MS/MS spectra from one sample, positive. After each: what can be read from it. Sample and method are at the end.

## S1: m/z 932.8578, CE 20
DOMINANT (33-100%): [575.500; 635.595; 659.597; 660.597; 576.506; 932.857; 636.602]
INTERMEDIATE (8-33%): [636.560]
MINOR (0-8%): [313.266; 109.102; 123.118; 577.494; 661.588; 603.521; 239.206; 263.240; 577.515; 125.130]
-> Ion formula C59H114NO6+; adduct and structure open. Estimated probability 1.00. Eluted at 10.4 min.
Peak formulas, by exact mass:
  109.102 C8H13+
  123.118 C9H15+
  575.500 C37H67O4+
  635.595 C41H79O4+
  636.560 C39H74NO5+
  659.597 C43H79O4+
  660.597 C42H78NO4+
  932.857 C59H114NO6+ precursor

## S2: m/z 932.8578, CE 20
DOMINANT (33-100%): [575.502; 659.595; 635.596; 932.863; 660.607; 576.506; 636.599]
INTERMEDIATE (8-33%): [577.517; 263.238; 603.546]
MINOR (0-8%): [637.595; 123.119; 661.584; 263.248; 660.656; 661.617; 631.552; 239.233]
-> Ion formula C59H114NO6+; adduct and structure open. Likely class: Glycerolipids. Estimated probability 1.00. Eluted at 10.3 min.
Peak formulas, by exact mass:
  263.238 C18H31O+
  575.502 C37H67O4+
  577.517 C37H69O4+
  635.596 C41H79O4+
  659.595 C43H79O4+
  661.617 C43H81O4+
  932.863 C59H114NO6+ precursor

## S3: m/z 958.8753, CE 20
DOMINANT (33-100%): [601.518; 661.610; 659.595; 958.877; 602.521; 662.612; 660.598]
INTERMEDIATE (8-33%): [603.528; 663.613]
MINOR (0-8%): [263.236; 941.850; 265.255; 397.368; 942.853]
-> Ion formula C61H116NO6+; adduct and structure open. Likely class: Glycerolipids. Estimated probability 1.00. Eluted at 10.3 min.
Peak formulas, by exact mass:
  263.236 C18H31O+
  265.255 C18H33O+
  397.368 C25H49O3+
  601.518 C39H69O4+
  659.595 C43H79O4+
  660.598 C42H78NO4+
  661.610 C43H81O4+
  941.850 C61H113O6+
  942.853 C60H112NO6+
  958.877 C61H116NO6+ precursor

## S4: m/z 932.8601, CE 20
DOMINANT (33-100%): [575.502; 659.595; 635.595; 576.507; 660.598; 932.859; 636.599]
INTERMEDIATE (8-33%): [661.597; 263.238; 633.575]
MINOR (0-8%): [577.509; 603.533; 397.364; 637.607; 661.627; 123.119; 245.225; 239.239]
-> Ion formula C59H114NO6+; adduct and structure open. Likely class: Glycerolipids. Estimated probability 1.00. Eluted at 10.3 min.
Peak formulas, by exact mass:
  263.238 C18H31O+
  397.364 C25H49O3+
  575.502 C37H67O4+
  603.533 C39H71O4+
  635.595 C41H79O4+
  659.595 C43H79O4+
  660.598 C42H78NO4+
  932.859 C59H114NO6+ precursor

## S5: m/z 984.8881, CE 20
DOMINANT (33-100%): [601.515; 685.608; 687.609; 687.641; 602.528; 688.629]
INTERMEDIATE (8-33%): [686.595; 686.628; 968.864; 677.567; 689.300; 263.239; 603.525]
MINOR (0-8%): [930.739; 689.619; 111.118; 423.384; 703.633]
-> Ion formula C63H118NO6+; adduct and structure open. Likely class: Glycerolipids. Estimated probability 0.95. Eluted at 10.4 min.
Peak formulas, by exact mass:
  111.118 C8H15+
  263.239 C18H31O+
  423.384 C27H51O3+
  601.515 C39H69O4+
  677.567 C42H77O6+
  685.608 C45H81O4+
  686.628 C41H84NO6+
  688.629 C44H82NO4+
  968.864 C62H114NO6+

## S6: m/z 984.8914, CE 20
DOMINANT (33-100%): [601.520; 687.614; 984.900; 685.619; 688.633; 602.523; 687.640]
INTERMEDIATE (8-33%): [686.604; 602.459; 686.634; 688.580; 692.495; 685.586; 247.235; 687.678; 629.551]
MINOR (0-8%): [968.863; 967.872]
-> Ion formula C63H118NO6+; adduct and structure open. Likely class: Glycerolipids. Estimated probability 0.97. Eluted at 10.3 min.
Peak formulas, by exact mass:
  601.520 C39H69O4+
  629.551 C41H73O4+
  686.604 C44H80NO4+
  686.634 C41H84NO6+
  967.872 C63H115O6+
  968.863 C62H114NO6+
  984.900 C63H118NO6+ precursor

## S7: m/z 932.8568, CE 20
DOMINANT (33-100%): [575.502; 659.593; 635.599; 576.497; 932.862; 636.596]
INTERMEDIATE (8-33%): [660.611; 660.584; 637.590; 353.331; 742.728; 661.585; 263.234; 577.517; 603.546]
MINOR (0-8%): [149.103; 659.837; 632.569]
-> Ion formula C59H114NO6+; adduct and structure open. Likely class: Glycerolipids. Estimated probability 1.00. Eluted at 10.4 min.
Peak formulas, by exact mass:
  575.502 C37H67O4+
  576.497 C36H66NO4+
  577.517 C37H69O4+
  635.599 C41H79O4+
  636.596 C40H78NO4+
  659.593 C43H79O4+
  660.611 C39H82NO6+
  742.728 C46H96NO5+
  932.862 C59H114NO6+ precursor

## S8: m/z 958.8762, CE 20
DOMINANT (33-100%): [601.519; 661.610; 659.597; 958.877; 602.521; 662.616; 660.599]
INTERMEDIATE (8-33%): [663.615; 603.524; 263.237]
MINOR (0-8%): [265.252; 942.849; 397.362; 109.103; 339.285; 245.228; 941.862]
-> Level 3: TG 58:3 | C61H112O6 | [M+NH4]+. Only the total of carbons and double bonds is known. Eluted at 10.3 min.
Peak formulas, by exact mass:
  263.237 C18H31O+
  265.252 C18H33O+
  601.519 C39H69O4+
  659.597 C43H79O4+
  661.610 C43H81O4+
  942.849 C60H112NO6+
  958.877 C61H116NO6+ precursor

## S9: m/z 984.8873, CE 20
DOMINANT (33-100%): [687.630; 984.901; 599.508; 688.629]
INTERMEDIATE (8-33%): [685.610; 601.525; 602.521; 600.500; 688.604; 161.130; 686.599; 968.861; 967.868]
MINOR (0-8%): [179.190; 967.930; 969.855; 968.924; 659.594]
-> Ion formula C63H118NO6+; adduct and structure open. Likely class: Glycerolipids. Estimated probability 1.00. Eluted at 10.4 min.
Peak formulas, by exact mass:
  599.508 C39H67O4+
  600.500 C38H66NO4+
  659.594 C43H79O4+
  685.610 C45H81O4+
  687.630 C45H83O4+
  688.629 C44H82NO4+
  967.868 C63H115O6+
  968.861 C62H114NO6+
  984.901 C63H118NO6+ precursor

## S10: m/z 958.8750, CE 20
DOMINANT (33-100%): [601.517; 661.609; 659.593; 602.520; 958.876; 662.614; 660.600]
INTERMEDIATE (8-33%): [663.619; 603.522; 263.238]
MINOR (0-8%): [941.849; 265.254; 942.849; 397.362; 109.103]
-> Ion formula C61H116NO6+; adduct and structure open. Estimated probability 1.00. Eluted at 10.3 min.
Peak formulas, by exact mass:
  263.238 C18H31O+
  265.254 C18H33O+
  601.517 C39H69O4+
  659.593 C43H79O4+
  661.609 C43H81O4+
  941.849 C61H113O6+
  942.849 C60H112NO6+
  958.876 C61H116NO6+ precursor

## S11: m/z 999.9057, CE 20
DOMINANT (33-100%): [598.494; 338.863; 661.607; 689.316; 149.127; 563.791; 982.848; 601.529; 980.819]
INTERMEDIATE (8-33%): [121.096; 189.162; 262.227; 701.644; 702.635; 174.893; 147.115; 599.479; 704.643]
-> Ion formula C63H119N2O6+; adduct and structure open. This ion alone may not settle the call. Estimated probability 0.95. Eluted at 10.4 min.
Peak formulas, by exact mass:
  121.096 C4H13N2O2+
  147.115 C11H15+
  149.127 C6H17N2O2+
  189.162 C9H21N2O2+
  601.529 C38H69N2O3+
  702.635 C45H84NO4+

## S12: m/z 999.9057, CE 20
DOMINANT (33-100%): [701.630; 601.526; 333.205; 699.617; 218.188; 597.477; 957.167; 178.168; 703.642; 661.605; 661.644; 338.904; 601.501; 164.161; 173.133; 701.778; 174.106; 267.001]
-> Ion formula C63H119N2O6+; adduct and structure open. This ion alone may not settle the call. Estimated probability 0.96. Eluted at 10.4 min.
Peak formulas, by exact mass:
  173.133 C13H17+
  601.526 C38H69N2O3+
  661.605 C38H81N2O6+
  661.644 C44H85O3+

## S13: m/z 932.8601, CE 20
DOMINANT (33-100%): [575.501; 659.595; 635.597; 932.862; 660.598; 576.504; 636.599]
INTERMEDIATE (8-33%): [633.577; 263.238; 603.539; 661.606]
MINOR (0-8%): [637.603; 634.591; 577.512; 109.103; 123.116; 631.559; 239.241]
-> Ion formula C59H114NO6+; adduct and structure open. Likely class: Glycerolipids. Estimated probability 1.00. Eluted at 10.3 min.
Peak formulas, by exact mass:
  263.238 C18H31O+
  575.501 C37H67O4+
  603.539 C39H71O4+
  633.577 C41H77O4+
  635.597 C41H79O4+
  659.595 C43H79O4+
  660.598 C42H78NO4+
  932.862 C59H114NO6+ precursor

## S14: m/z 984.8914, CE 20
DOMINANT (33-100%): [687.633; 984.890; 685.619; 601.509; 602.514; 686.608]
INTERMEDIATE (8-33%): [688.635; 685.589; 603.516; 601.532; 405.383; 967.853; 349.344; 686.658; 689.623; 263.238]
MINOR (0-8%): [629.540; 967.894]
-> Ion formula C63H118NO6+; adduct and structure open. Likely class: Glycerolipids. Estimated probability 0.99. Eluted at 10.3 min.
Peak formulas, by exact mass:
  263.238 C18H31O+
  349.344 C24H45O+
  602.514 C38H68NO4+
  685.619 C45H81O4+
  686.608 C44H80NO4+
  687.633 C45H83O4+
  984.890 C63H118NO6+ precursor

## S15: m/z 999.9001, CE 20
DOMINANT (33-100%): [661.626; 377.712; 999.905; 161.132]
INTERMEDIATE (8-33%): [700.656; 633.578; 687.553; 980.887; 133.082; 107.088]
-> Ion formula C63H119N2O6+; adduct and structure open. This ion alone may not settle the call. Estimated probability 0.90. Eluted at 10.3 min.
Peak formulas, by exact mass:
  161.132 C12H17+
  661.626 C42H81N2O3+
  687.553 C43H75O6+
  700.656 C46H86NO3+
  999.905 C63H119N2O6+ precursor

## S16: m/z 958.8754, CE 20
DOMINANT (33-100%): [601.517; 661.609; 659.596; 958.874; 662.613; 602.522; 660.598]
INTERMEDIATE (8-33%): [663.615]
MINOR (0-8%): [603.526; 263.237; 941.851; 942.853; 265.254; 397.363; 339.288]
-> Ion formula C61H116NO6+; adduct and structure open. Likely class: Glycerolipids. Estimated probability 1.00. Eluted at 10.4 min.
Peak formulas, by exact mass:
  263.237 C18H31O+
  265.254 C18H33O+
  601.517 C39H69O4+
  659.596 C43H79O4+
  661.609 C43H81O4+
  941.851 C61H113O6+
  942.853 C60H112NO6+
  958.874 C61H116NO6+ precursor

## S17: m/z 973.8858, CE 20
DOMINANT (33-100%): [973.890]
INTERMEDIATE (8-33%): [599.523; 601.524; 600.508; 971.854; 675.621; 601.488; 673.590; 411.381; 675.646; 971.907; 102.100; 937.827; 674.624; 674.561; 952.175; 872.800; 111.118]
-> Ion formula C61H117N2O6+; adduct and structure open. This ion alone may not settle the call. Estimated probability 0.97. Eluted at 10.3 min.
Peak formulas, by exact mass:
  111.118 C8H15+
  411.381 C26H51O3+
  599.523 C36H71O6+
  601.524 C39H69O4+
  673.590 C42H77N2O4+
  674.624 C40H84NO6+
  675.621 C39H83N2O6+
  675.646 C43H83N2O3+
  973.890 C61H117N2O6+ precursor

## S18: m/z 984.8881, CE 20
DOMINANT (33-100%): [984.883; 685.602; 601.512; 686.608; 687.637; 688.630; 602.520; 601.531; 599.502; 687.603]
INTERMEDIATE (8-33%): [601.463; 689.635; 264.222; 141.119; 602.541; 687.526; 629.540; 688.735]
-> Level 4: C63H118NO6+. Eluted at 10.4 min.
Peak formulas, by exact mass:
  599.502 C39H67O4+
  602.520 C38H68NO4+
  602.541 C35H72NO6+
  686.608 C44H80NO4+
  688.630 C44H82NO4+
  688.735 C47H94NO+

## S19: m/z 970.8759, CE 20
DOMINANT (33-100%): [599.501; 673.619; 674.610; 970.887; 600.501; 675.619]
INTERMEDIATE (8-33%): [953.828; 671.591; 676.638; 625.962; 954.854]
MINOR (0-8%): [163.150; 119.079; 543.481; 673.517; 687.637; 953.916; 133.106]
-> Ion formula C62H116NO6+; adduct and structure open. Likely class: Glycerolipids. Estimated probability 0.99. Eluted at 10.3 min.
Peak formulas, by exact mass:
  543.481 C36H63O3+
  599.501 C39H67O4+
  600.501 C38H66NO4+
  671.591 C44H79O4+
  674.610 C43H80NO4+
  954.854 C61H112NO6+
  970.887 C62H116NO6+ precursor

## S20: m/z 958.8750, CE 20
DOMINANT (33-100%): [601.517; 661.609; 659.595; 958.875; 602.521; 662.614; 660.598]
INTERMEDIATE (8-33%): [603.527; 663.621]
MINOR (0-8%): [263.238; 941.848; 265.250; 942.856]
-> Ion formula C61H116NO6+; adduct and structure open. Likely class: Glycerolipids. Estimated probability 1.00. Eluted at 10.4 min.
Peak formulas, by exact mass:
  263.238 C18H31O+
  601.517 C39H69O4+
  659.595 C43H79O4+
  660.598 C42H78NO4+
  661.609 C43H81O4+
  941.848 C61H113O6+
  958.875 C61H116NO6+ precursor

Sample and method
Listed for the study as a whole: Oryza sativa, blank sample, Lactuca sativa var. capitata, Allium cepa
Mass spectrometer: Waters Xevo G2 Q-Tof
This injection: tissue: seed; organism: Fagopyrum esculentum
Project: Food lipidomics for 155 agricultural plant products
